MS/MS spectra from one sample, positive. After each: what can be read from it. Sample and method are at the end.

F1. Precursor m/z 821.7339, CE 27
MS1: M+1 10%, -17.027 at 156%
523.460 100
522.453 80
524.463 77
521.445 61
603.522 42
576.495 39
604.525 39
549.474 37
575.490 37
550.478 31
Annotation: Ion formula C50H97N2O6+; adduct and structure open. This ion alone may not settle the call. Estimated probability 0.90. Retention 14.3 min.
Annotated peaks: 521.445 C28H61N2O6+; 522.453 C32H60NO4+; 524.463 C32H62NO4+; 550.478 C34H64NO4+; 575.490 C32H67N2O6+; 576.495 C36H66NO4+; 603.522 C34H71N2O6+; 604.525 C38H70NO4+

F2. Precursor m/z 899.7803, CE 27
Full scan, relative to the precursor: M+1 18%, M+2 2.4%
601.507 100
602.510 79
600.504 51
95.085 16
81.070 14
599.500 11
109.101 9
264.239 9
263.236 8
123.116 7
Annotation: Ion formula C56H103N2O6+; adduct and structure open. This ion alone may not settle the call. Estimated probability 0.95. Retention 14.3 min.
Annotated peaks: 81.070 C6H9+; 95.085 C7H11+; 109.101 C8H13+; 123.116 C9H15+; 263.236 C18H31O+; 601.507 C34H69N2O6+; 602.510 C38H68NO4+

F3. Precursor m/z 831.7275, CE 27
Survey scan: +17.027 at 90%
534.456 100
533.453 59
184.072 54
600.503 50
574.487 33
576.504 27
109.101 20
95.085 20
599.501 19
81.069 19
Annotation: [M+H]+ of SM 43:0;O2, C48H99N2O6P (rule-based lipid annotation). Retention 14.4 min.
Annotated peaks: 81.069 C6H9+; 95.085 C7H11+; 109.101 C8H13+; 184.072 C5H15NO4P+

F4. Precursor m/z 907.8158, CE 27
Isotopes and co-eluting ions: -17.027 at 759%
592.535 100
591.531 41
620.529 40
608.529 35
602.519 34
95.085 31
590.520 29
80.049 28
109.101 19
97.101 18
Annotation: Ion formula C55H107N2O7+; adduct and structure open. This ion alone may not settle the call. Estimated probability 0.90. Retention 14.4 min.
Annotated peaks: 80.049 C5H6N+; 95.085 C7H11+; 97.101 C7H13+; 109.101 C8H13+

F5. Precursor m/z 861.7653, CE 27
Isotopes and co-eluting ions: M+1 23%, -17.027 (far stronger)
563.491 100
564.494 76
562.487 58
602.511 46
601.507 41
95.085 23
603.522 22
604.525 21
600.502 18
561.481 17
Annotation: Ion formula C53H101N2O6+; adduct and structure open. This ion alone may not settle the call. Estimated probability 0.97. Retention 14.5 min.
Annotated peaks: 95.085 C7H11+; 563.491 C31H67N2O6+; 564.494 C35H66NO4+; 601.507 C34H69N2O6+; 602.511 C38H68NO4+; 603.522 C34H71N2O6+; 604.525 C38H70NO4+

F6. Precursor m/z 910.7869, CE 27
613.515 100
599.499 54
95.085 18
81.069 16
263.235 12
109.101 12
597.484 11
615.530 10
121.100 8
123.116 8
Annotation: Lipid: TG 55:6 (C58H100O6, [M+NH4]+). Only the total of carbons and double bonds is known. Retention 14.5 min.
Annotated peaks: 81.069 C6H9+; 95.085 C7H11+; 109.101 C8H13+; 121.100 C9H13+; 123.116 C9H15+; 263.235 C18H31O+; 597.484 C39H65O4+; 599.499 C39H67O4+; 613.515 C40H69O4+; 615.530 C40H71O4+

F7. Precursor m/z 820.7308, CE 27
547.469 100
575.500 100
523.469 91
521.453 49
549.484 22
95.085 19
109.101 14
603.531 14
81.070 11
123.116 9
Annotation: C51H98NO6+; most likely C51H94O6 as [M+NH4]+. No structure assigned. Class: Glycerolipids. Estimated probability 0.97. Retention 14.5 min.
Annotated peaks: 81.070 C6H9+; 95.085 C7H11+; 109.101 C8H13+; 123.116 C9H15+; 521.453 C33H61O4+; 523.469 C33H63O4+; 547.469 C35H63O4+; 549.484 C35H65O4+; 575.500 C37H67O4+; 603.531 C39H71O4+

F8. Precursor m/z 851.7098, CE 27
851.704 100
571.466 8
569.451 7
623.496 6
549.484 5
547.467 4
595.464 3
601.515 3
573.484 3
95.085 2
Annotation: C53H96NaO6+; most likely C53H96O6 as [M+Na]+. No structure assigned. Class: Glycerolipids. Estimated probability 0.97. Retention 14.6 min.
Annotated peaks: 95.085 C7H11+; 595.464 C37H64NaO4+; 623.496 C39H68NaO4+; 851.704 precursor

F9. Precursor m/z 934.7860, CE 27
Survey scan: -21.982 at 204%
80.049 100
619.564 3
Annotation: Ion formula C58H105NNaO6+; adduct and structure open. This ion alone may not settle the call. Estimated probability 0.98. Retention 14.6 min.
Annotated peaks: 80.049 C5H6N+

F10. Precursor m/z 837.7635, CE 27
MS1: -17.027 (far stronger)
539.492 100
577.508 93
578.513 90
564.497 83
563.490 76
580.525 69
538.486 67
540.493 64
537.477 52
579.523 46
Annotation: Ion formula C51H101N2O6+; adduct and structure open. This ion alone may not settle the call. Estimated probability 0.90. Retention 14.8 min.
Annotated peaks: 538.486 C33H64NO4+; 540.493 C33H66NO4+; 564.497 C35H66NO4+; 577.508 C32H69N2O6+; 578.513 C36H68NO4+; 580.525 C36H70NO4+

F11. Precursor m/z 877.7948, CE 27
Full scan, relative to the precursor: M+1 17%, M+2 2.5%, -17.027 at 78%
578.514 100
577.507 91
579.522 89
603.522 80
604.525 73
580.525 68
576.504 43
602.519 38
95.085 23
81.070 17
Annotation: Ion formula C54H105N2O6+; adduct and structure open. This ion alone may not settle the call. Estimated probability 0.93. Retention 14.8 min.
Annotated peaks: 81.070 C6H9+; 95.085 C7H11+; 577.507 C32H69N2O6+; 578.514 C36H68NO4+; 580.525 C36H70NO4+; 603.522 C34H71N2O6+; 604.525 C38H70NO4+

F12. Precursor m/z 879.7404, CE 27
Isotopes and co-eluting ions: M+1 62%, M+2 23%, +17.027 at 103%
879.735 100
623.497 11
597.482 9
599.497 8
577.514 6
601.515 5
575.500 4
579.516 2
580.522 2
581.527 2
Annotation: C55H100NaO6+; most likely C55H100O6 as [M+Na]+. No structure assigned. Class: Glycerolipids. Estimated probability 0.92. Retention 14.9 min.
Annotated peaks: 579.516 C40H67O2+; 623.497 C39H68NaO4+; 879.735 precursor

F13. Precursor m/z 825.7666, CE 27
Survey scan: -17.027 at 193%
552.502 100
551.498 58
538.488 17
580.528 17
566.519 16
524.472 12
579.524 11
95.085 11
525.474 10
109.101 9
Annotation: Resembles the [M+NH4]+ spectrum of TG 46:0 (m/z 796.7389); the precursor differs by +CH3N. 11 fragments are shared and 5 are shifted. Likely C50H97NO6, observed as [M+NH4]+. The scaffold is a hypothesis. Retention 15.0 min.
Annotated peaks: 95.085 C7H11+; 109.101 C8H13+; 551.498 C35H67O4+; 552.502 C34H66NO4+; 580.528 C36H70NO4+

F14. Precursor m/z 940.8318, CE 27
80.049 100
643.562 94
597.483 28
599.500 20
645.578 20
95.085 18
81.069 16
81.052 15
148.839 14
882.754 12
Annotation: Ion formula C60H110NO6+; adduct and structure open. Class: Glycerolipids. Estimated probability 0.98. Retention 15.1 min.
Annotated peaks: 81.069 C6H9+; 95.085 C7H11+; 597.483 C39H65O4+; 599.500 C39H67O4+; 643.562 C42H75O4+; 645.578 C42H77O4+; 882.754 C56H100NO6+

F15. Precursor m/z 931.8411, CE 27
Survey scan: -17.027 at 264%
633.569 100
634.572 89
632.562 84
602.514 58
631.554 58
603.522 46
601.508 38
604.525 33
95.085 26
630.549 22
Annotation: Ion formula C58H111N2O6+; adduct and structure open. This ion alone may not settle the call. Estimated probability 0.98. Retention 15.2 min.
Annotated peaks: 95.085 C7H11+; 601.508 C34H69N2O6+; 602.514 C38H68NO4+; 603.522 C34H71N2O6+; 604.525 C38H70NO4+; 631.554 C36H75N2O6+; 632.562 C40H74NO4+; 633.569 C36H77N2O6+; 634.572 C40H76NO4+

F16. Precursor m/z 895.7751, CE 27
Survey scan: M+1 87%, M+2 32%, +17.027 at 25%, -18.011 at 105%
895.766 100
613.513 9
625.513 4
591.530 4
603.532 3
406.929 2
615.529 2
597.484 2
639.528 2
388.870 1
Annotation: Best ion formula, uncertain: C56H104NaO6+. Retention 15.4 min.
Annotated peaks: 597.484 C37H66NaO4+; 625.513 C39H70NaO4+; 639.528 C40H72NaO4+; 895.766 precursor

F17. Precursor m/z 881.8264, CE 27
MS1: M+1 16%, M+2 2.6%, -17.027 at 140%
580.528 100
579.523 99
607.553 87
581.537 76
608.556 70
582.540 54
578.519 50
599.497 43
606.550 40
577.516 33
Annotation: Formula C54H105NO6 ([M+NH4]+), rings plus double bonds: 3. No structure assigned. Retention 15.4 min.
Annotated peaks: 577.516 C32H69N2O6+; 580.528 C36H70NO4+; 582.540 C36H72NO4+; 599.497 C34H67N2O6+; 608.556 C38H74NO4+

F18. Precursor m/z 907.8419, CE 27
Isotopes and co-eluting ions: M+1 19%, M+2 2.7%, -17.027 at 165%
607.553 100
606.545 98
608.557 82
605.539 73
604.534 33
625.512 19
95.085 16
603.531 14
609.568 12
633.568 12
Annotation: Ion formula C56H111N2O6+; adduct and structure open. This ion alone may not settle the call. Estimated probability 0.98. Retention 15.4 min.
Annotated peaks: 95.085 C7H11+; 603.531 C34H71N2O6+; 605.539 C34H73N2O6+; 606.545 C38H72NO4+; 608.557 C38H74NO4+; 625.512 C36H69N2O6+; 633.568 C36H77N2O6+

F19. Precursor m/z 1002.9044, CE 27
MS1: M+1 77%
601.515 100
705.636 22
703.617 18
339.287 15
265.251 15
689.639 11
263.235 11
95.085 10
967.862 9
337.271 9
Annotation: Precursor ion composition C63H120NO7+; no structure assigned. Retention 15.4 min.
Annotated peaks: 95.085 C7H11+; 263.235 C18H31O+; 265.251 C18H33O+; 337.271 C21H37O3+; 339.287 C21H39O3+; 601.515 C39H69O4+; 689.639 C45H85O4+; 703.617 C45H83O5+; 705.636 C45H85O5+; 967.862 C63H115O6+

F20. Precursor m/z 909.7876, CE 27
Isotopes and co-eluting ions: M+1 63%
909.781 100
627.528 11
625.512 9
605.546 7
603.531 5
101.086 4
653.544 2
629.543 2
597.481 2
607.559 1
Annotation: C57H106NaO6+; most likely C57H106O6 as [M+Na]+. No structure assigned. Class: Glycerolipids. Estimated probability 0.97. Retention 15.6 min.
Annotated peaks: 597.481 C37H66NaO4+; 625.512 C39H70NaO4+; 653.544 C41H74NaO4+; 909.781 precursor

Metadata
Source: Helicoverpa armigera
Instrument: Thermo Fusion Tribrid Orbitrap
Study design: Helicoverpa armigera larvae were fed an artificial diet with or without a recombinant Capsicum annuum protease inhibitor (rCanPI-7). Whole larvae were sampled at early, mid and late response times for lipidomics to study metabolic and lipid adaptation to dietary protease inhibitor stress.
Treatment: artificial diet (control)
Method: positive mode
Time: mid response (12-24 h)
Medium: artificial diet
Material: whole larvae
Title: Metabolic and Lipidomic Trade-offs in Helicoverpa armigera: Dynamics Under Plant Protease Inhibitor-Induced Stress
